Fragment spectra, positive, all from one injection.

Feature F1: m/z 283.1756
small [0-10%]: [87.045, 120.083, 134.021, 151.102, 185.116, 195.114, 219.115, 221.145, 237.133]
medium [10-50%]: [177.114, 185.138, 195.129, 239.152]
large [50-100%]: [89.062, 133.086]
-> Hexaethylene glycol, OCCOCCOCCOCCOCCOCCO; C12H26O7, [M+H]+. No standard was run. Confidence 0.94. Retention time: 11.0 min.
Candidates for C12H26O7 [M+H]+, with the chance of each: 94% Hexaethylene glycol, OCCOCCOCCOCCOCCOCCO; 6% something else
Peak assignments: 239.152 C10H23O6+ loss of C2H4O; 185.116 C10H17O3+ loss of C2H10O4; 177.114 C8H17O4+ from *CCOCCOCCOCCO; 133.086 C6H13O3+ from *CCOCCOCCO; 89.062 C4H9O2+ from *CCOCCO

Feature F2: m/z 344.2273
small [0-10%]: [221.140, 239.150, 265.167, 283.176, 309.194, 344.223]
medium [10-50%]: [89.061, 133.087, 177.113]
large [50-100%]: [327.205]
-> heptaethylene glycol, OCCOCCOCCOCCOCCOCCOCCO; C14H30O8, [M+NH4]+. No standard was run. Confidence 0.97. Retention time: 11.5 min.
Candidates for C14H30O8 [M+NH4]+, with the chance of each: 97% heptaethylene glycol, OCCOCCOCCOCCOCCOCCOCCO; 3% something else
Peak assignments: 327.205 C14H31O8+ loss of NH3; 239.150 C10H23O6+ from *OCCOCCOCCOCCOCCO; 177.113 C8H17O4+ from *CCOCCOCCOCCO; 133.087 C6H13O3+ from *CCOCCOCCO; 89.061 C4H9O2+ from *CCOCCO

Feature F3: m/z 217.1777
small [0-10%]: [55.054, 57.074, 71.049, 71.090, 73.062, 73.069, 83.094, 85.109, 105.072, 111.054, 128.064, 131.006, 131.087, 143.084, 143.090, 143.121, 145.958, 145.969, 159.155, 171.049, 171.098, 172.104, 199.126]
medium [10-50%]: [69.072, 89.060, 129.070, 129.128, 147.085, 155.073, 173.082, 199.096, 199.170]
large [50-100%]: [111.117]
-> Ion C12H25O3+, likely [M+H]+ of C12H24O3; structure open. Confidence 0.94. Retention time: 11.8 min.
Candidates for C12H24O3 [M+H]+, with the chance of each: 20% CC(C)C(=O)OCC(C)(C)C(O)C(C)C; 3% 3-hydroxy-2,4,4-trimethylpentyl 2-methylpropanoate, CC(C)C(=O)OCC(C)C(O)C(C)(C)C; 3% Propanoic acid, 2-methyl-, 2-ethyl-3-hydroxyhexyl ester, CCCC(O)C(CC)COC(=O)C(C)C; 74% something else
Peak assignments: 199.170 C12H23O2+ loss of H2O; 129.128 C8H17O+ loss of C4H8O2; 111.117 C8H15+; 71.049 C4H7O+; 69.072 C5H9+

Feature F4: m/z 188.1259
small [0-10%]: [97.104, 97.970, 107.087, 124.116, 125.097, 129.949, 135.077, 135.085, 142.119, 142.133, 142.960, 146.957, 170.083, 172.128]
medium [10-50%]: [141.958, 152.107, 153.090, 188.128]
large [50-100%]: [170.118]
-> Ion C9H18NO3+, likely [M+H]+ of C9H17NO3; structure open. Confidence 0.96. Retention time: 12.1 min.
Candidates for C9H17NO3 [M+H]+, with the chance of each: 28% 8-amino-7-oxononanoic acid, CC(N)C(=O)CCCCCC(=O)O; 72% something else
Peak assignments: 188.128 precursor; 170.118 C9H16NO2+ loss of H2O; 153.090 C9H13O2+ loss of H2O + NH3; 152.107 C9H14NO+ loss of 2 H2O; 125.097 C8H13O+ loss of CH5NO2

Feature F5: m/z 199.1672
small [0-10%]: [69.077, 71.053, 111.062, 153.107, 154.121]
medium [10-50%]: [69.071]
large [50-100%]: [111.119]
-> Composition C12H23O2+; not identified further. Confidence 0.92. Retention time: 12.6 min.
Peak assignments: 111.119 C8H15+ loss of C4H8O2; 69.071 C5H9+

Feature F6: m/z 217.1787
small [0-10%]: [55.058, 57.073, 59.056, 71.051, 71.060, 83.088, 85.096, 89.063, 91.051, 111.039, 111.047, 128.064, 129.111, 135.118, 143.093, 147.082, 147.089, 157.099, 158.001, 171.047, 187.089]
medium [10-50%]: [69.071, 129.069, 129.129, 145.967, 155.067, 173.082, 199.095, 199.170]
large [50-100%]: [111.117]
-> Ion C12H25O3+, likely [M+H]+ of C12H24O3; structure open. Confidence 0.93. Retention time: 12.6 min.
Candidates for C12H24O3 [M+H]+, with the chance of each: 20% CC(C)C(=O)OCC(C)(C)C(O)C(C)C; 3% 3-hydroxy-2,4,4-trimethylpentyl 2-methylpropanoate, CC(C)C(=O)OCC(C)C(O)C(C)(C)C; 3% Propanoic acid, 2-methyl-, 2-ethyl-3-hydroxyhexyl ester, CCCC(O)C(CC)COC(=O)C(C)C; 74% something else
Peak assignments: 199.170 C12H23O2+ loss of H2O; 129.129 C8H17O+ loss of C4H8O2; 111.117 C8H15+; 71.051 C4H7O+; 69.071 C5H9+

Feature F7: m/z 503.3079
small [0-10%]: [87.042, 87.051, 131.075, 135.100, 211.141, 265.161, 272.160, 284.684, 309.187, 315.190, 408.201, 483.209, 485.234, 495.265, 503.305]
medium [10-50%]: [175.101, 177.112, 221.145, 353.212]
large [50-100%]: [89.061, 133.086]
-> undecaethylene glycol, OCCOCCOCCOCCOCCOCCOCCOCCOCCOCCOCCO; C22H46O12, [M+H]+. No standard was run. Confidence 0.93. Retention time: 12.8 min.
Candidates for C22H46O12 [M+H]+, with the chance of each: 93% undecaethylene glycol, OCCOCCOCCOCCOCCOCCOCCOCCOCCOCCOCCO; 7% something else
Peak assignments: 503.305 precursor; 265.161 C19H21O+; 177.112 C8H17O4+ from *CCOCCOCCOCCO; 133.086 C6H13O3+ from *CCOCCOCCO; 89.061 C4H9O2+ from *CCOCCO

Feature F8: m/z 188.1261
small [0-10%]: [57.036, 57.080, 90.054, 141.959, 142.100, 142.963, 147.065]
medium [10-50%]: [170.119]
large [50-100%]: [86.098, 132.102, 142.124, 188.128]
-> Ion C9H18NO3+, likely [M+H]+ of C9H17NO3; structure open. Confidence 0.99. Retention time: 13.0 min.
Peak assignments: 188.128 precursor; 170.119 C9H16NO2+ loss of H2O; 142.124 C8H16NO+ loss of CH2O2; 132.102 C6H14NO2+ loss of C3H4O; 86.098 C5H12N+

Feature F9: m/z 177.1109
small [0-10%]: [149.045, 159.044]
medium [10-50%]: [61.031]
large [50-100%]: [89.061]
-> Composition C8H17O4+; not identified further. Confidence 1.00. Retention time: 13.8 min.
Peak assignments: 89.061 C4H9O2+ loss of C4H8O2

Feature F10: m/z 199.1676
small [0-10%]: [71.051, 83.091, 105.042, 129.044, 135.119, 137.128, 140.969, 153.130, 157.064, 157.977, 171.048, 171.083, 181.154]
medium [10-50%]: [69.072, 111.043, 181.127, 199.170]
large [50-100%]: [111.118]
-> Composition C12H23O2+; not identified further. Confidence 0.92. Retention time: 14.7 min.
Peak assignments: 199.170 precursor; 153.130 C10H17O+ loss of C2H6O; 111.118 C8H15+ loss of C4H8O2; 71.051 C4H7O+; 69.072 C5H9+

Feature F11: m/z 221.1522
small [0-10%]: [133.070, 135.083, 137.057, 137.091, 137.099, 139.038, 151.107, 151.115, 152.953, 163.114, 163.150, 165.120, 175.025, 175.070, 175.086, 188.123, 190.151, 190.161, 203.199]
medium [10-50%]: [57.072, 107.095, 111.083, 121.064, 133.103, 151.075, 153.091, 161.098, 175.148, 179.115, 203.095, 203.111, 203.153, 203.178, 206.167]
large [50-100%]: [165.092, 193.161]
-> Ion C14H21O2+, likely [M+H]+ of C14H20O2; structure open. Confidence 0.91. Retention time: 15.1 min.
Candidates for C14H20O2 [M+H]+, with the chance of each: 8% 2,6-Di-tert-butyl-1,4-benzoquinone, CC(C)(C)C1=CC(=O)C=C(C(C)(C)C)C1=O; 8% 3,5-Di-tert-butyl-o-benzoquinone, CC(C)(C)C1=CC(=O)C(=O)C(C(C)(C)C)=C1; 5% CC(C)(C)C1=CC(=O)C(C(C)(C)C)=CC1=O; 79% something else
Peak assignments: 193.161 C13H21O+ loss of CO; 175.148 C13H19+ loss of CH2O2; 165.092 C10H13O2+ loss of C4H8; 163.150 C12H19+ loss of C2H2O2; 163.114 C11H15O+ loss of C3H6O; 161.098 C11H13O+ loss of C3H8O; 153.091 C9H13O2+ loss of C5H8; 151.075 C9H11O2+ loss of C5H10; 133.103 C10H13+ loss of C4H8O2; 121.064 C8H9O+; 57.072 C4H9+

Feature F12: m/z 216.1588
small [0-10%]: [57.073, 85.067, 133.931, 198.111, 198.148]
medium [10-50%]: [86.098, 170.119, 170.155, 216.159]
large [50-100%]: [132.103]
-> Ion C11H22NO3+, likely [M+H]+ of C11H21NO3; structure open. Confidence 0.98. Retention time: 15.3 min.
Candidates for C11H21NO3 [M+H]+, with the chance of each: 5% 4-methyl-2-(3-methylbutanoylamino)pentanoic acid, CC(C)CC(=O)NC(CC(C)C)C(=O)O (in silico); 5% 4-methyl-2-(2-methylbutanoylamino)pentanoic acid, CCC(C)C(=O)NC(CC(C)C)C(=O)O; 90% something else
Peak assignments: 216.159 precursor; 198.148 C11H20NO2+ loss of H2O; 170.155 C10H20NO+ loss of CH2O2; 170.119 C9H16NO2+ loss of C2H6O; 132.103 C6H14NO2+ loss of C5H8O; 86.098 C5H12N+; 85.067 C5H9O+

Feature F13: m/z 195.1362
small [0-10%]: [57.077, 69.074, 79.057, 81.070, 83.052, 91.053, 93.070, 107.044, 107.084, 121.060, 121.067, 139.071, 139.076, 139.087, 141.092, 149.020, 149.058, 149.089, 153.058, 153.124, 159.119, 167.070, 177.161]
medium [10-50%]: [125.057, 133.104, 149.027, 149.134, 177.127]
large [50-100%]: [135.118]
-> Composition C12H19O2+; not identified further. Confidence 1.00. Retention time: 15.4 min.
Peak assignments: 177.127 C12H17O+ loss of H2O; 159.119 C12H15+ loss of 2 H2O; 149.134 C11H17+ loss of CH2O2; 139.076 C8H11O2+ loss of C4H8; 135.118 C10H15+ loss of C2H4O2; 121.067 C8H9O+ loss of C4H10O; 107.084 C8H11+ loss of C4H8O2; 93.070 C7H9+

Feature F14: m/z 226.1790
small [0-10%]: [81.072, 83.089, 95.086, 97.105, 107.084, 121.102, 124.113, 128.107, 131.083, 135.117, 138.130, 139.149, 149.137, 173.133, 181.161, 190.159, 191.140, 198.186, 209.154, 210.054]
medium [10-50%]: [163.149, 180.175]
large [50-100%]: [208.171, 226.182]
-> Composition C13H24NO2+; not identified further. Confidence 1.00. Retention time: 16.3 min.
Peak assignments: 226.182 precursor; 209.154 C13H21O2+ loss of NH3; 208.171 C13H22NO+ loss of H2O; 198.186 C12H24NO+ loss of CO; 181.161 C12H21O+ loss of CH3NO; 180.175 C12H22N+ loss of CH2O2; 173.133 C13H17+ loss of 2 H2O + NH3; 163.149 C12H19+ loss of CH5NO2

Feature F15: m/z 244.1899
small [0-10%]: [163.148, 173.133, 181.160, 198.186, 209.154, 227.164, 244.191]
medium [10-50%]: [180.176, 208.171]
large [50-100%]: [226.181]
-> Ion C13H26NO3+, likely [M+H]+ of C13H25NO3; structure open. Confidence 0.97. Retention time: 16.3 min.
Candidates for C13H25NO3 [M+H]+, with the chance of each: 8% 13-amino-13-oxotridecanoic acid, NC(=O)CCCCCCCCCCCC(=O)O (in silico); 5% N-Undecanoylglycine, CCCCCCCCCCC(=O)NCC(=O)O; 4% NCCCC(=O)CCCCCCCCC(=O)O (in silico); 83% something else
Peak assignments: 244.191 precursor; 226.181 C13H24NO2+ loss of H2O; 208.171 C13H22NO+ loss of 2 H2O; 180.176 C12H22N+ loss of CH2O2 + H2O; 163.148 C12H19+ loss of CH7NO3

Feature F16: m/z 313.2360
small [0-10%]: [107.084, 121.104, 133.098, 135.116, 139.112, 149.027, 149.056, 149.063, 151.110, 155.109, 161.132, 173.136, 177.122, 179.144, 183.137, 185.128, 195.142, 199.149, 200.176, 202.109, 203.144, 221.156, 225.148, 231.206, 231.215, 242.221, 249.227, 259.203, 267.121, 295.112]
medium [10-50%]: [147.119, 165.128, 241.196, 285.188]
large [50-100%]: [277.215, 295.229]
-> Composition C18H33O4+; not identified further. This ion alone may not settle the call. Confidence 0.92. Retention time: 16.4 min.
Peak assignments: 295.229 C18H31O3+ loss of H2O; 277.215 C18H29O2+ loss of 2 H2O; 241.196 C18H25+ loss of H8O4; 225.148 C13H21O3+ loss of C5H12O; 199.149 C15H19+; 179.144 C12H19O+; 165.128 C11H17O+; 155.109 C9H15O2+; 147.119 C11H15+; 139.112 C9H15O+; 135.116 C10H15+; 121.104 C9H13+; 107.084 C8H11+

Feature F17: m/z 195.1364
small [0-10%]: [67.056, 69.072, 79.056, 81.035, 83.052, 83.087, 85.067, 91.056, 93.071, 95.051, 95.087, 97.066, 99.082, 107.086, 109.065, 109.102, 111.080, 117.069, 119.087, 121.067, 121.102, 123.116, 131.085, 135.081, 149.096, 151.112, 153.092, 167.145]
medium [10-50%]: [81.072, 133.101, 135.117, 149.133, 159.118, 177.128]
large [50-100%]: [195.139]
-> Composition C12H19O2+; not identified further. Confidence 1.00. Retention time: 16.4 min.
Peak assignments: 195.139 precursor; 177.128 C12H17O+ loss of H2O; 167.145 C11H19O+ loss of CO; 159.118 C12H15+ loss of 2 H2O; 151.112 C10H15O+ loss of C2H4O; 149.133 C11H17+ loss of CH2O2; 135.117 C10H15+ loss of C2H4O2; 135.081 C9H11O+ loss of C3H8O; 133.101 C10H13+ loss of C2H6O2; 131.085 C10H11+ loss of C2H8O2; 123.116 C9H15+ loss of C3H4O2; 121.102 C9H13+ loss of C3H6O2; 117.069 C9H9+ loss of C3H10O2; 111.080 C7H11O+ loss of C5H8O; 107.086 C8H11+ loss of C4H8O2; 97.066 C6H9O+ loss of C6H10O; 95.087 C7H11+; 93.071 C7H9+; 91.056 C7H7+; 83.087 C6H11+; 81.072 C6H9+; 79.056 C6H7+; 67.056 C5H7+

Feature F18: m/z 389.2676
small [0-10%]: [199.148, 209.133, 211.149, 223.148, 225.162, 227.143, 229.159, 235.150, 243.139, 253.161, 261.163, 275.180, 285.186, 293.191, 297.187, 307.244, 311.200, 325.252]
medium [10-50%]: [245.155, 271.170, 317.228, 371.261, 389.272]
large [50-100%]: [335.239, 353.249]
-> Composition C24H37O4+; not identified further. Confidence 1.00. Retention time: 17.1 min.
Candidates, with the chance of each: 30% 7-Ketodeoxycholic acid, CC(CCC(=O)O)C1CCC2C3C(=O)CC4CC(O)CCC4(C)C3CC(O)C12C as [M+H-H2O]+; 7% 9(11),(5beta)-Cholenic acid-3alpha-ol-12-one, CC(CCC(=O)O)C1CCC2C3CCC4CC(O)CCC4(C)C3=CC(=O)C12C as [M+H]+; 63% something else
Peak assignments: 389.272 precursor; 371.261 C24H35O3+ loss of H2O; 353.249 C24H33O2+ loss of 2 H2O; 335.239 C24H31O+ loss of 3 H2O; 317.228 C24H29+ loss of H8O4; 271.170 C18H23O2+; 245.155 C16H21O2+

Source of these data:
Instrument: TripleTOF 5600
Preparation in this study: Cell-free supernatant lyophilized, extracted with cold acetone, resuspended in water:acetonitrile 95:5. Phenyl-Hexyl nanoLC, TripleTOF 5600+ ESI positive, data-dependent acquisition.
Treatment: 1 M NaCl (optimal)
Run type: medium control
Method: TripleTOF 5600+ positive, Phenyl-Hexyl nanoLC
Material: culture medium
Project: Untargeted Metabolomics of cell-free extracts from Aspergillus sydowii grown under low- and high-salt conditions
Tags: untargeted metabolomics, exometabolome, aspergillus
Accession: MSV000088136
